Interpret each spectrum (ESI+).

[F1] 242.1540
172.0744 100 C11H10NO+
159.0682 38
130.0662 20
172.1144 14
174.0812 13
242.1526 13 precursor
120.0488 13
161.0827 13
95.0858 12 C7H11+
234.9753 12
100.9901 12
144.0808 11 C10H10N+
128.0607 11
198.0896 11 C13H12NO+
82.9791 11
116.0531 11
120.9172 11
184.0747 10 C12H10NO+
132.0415 10
177.0444 10
134.9424 9
158.0668 9
92.0591 9
120.0814 9 C8H10N+
174.0602 9
225.1373 9
107.0476 9 C7H7O+
122.0566 9
Call: Ion formula C16H20NO+; adduct and structure open. RT = 307 s

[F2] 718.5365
577.5154 100 C37H69O4+
578.5184 31
239.2416 17
266.2638 14
184.8901 14
572.9540 13
108.1095 13
232.8562 13
308.9591 13
403.2228 13 C20H36O6P+
575.4930 13
607.4764 12
589.8693 12
514.1659 11
644.0727 11
313.1734 11
534.2137 11
196.1053 11
315.1819 11
347.1817 10
283.0541 10
371.1122 10
579.5175 10
660.1290 10
682.3416 10
164.0074 10
367.1706 10
538.7722 10
Call: Lipid: PE 34:1 (C39H76NO8P, [M+H]+). RT = 400 s

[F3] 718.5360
577.5162 100 C37H69O4+
578.5173 57
577.5947 28
121.1031 17
521.3670 16
575.4982 16
435.8890 15
577.2778 15
317.2144 14
339.2978 13
250.9306 13
647.8821 13
513.6115 13
552.6522 13
394.6979 12
109.1041 12
267.8296 12
272.7810 12
365.1203 12
709.9976 11
197.1255 11
303.1928 11 C19H27O3+
111.0770 11
95.0838 11
97.0635 11 C6H9O+
324.3279 11
353.3576 11
397.1740 11
Call: PE 34:1, C39H76NO8P, [M+H]+; phosphatidylethanolamine by its class-specific fragments. Sum composition; the individual chains are not resolved. RT = 427 s

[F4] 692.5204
551.5001 100 C35H67O4+
552.5037 42
313.2722 26 C19H37O3+
239.2348 18 C16H31O+
523.4715 18 C33H63O4+
550.4929 16 C31H69NO4P+
95.0936 15
533.3829 14
187.1678 13 C11H23O2+
654.5130 13
578.5255 13 C33H73NO4P+
155.1884 13
549.4733 13
150.0850 12
586.4034 12
675.9958 12
85.1004 11 C6H13+
119.0946 11
536.7258 11
516.4587 11 C30H62NO5+
550.9064 11
176.0672 11
183.1725 11 C12H23O+
577.5374 10
109.0998 10 C8H13+
123.1176 10 C9H15+
137.1312 10 C10H17+
507.3555 10
Call: PE 32:0, C37H74NO8P, [M+H]+; phosphatidylethanolamine by its class-specific fragments. RT = 493 s

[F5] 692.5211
551.5041 100 C35H67O4+
552.5062 40
550.4877 15
553.5246 13
523.4700 11 C33H63O4+
239.2380 10 C16H31O+
343.1306 9
95.0839 8 C7H11+
114.1529 8
83.0861 8 C6H11+
240.2455 8
278.0731 7
549.4885 7 C35H65O4+
137.1312 7 C10H17+
439.2317 7
497.2997 7
381.3070 7
657.4713 7
689.4380 6
203.1807 6
299.2737 6 C22H35+
391.8914 6
117.0920 6
142.1677 6
176.0646 6
414.9514 6
313.2787 6
99.1112 6
Call: PE 32:0, C37H74NO8P, [M+H]+; phosphatidylethanolamine by its class-specific fragments. RT = 523 s

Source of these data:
Organism listed for the study: Homo sapiens
Instrument: maXis
Preparation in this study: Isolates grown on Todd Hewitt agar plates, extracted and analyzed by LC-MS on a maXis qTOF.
Study design: Clinical bacterial isolates from cystic fibrosis patients were grown on Todd Hewitt agar and profiled by LC-MS. Runs include isolates of several species plus blanks and mixed controls.
Material: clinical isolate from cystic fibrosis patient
Medium: Todd Hewitt agar
Project: CF Strains Todd Hewitt Agar
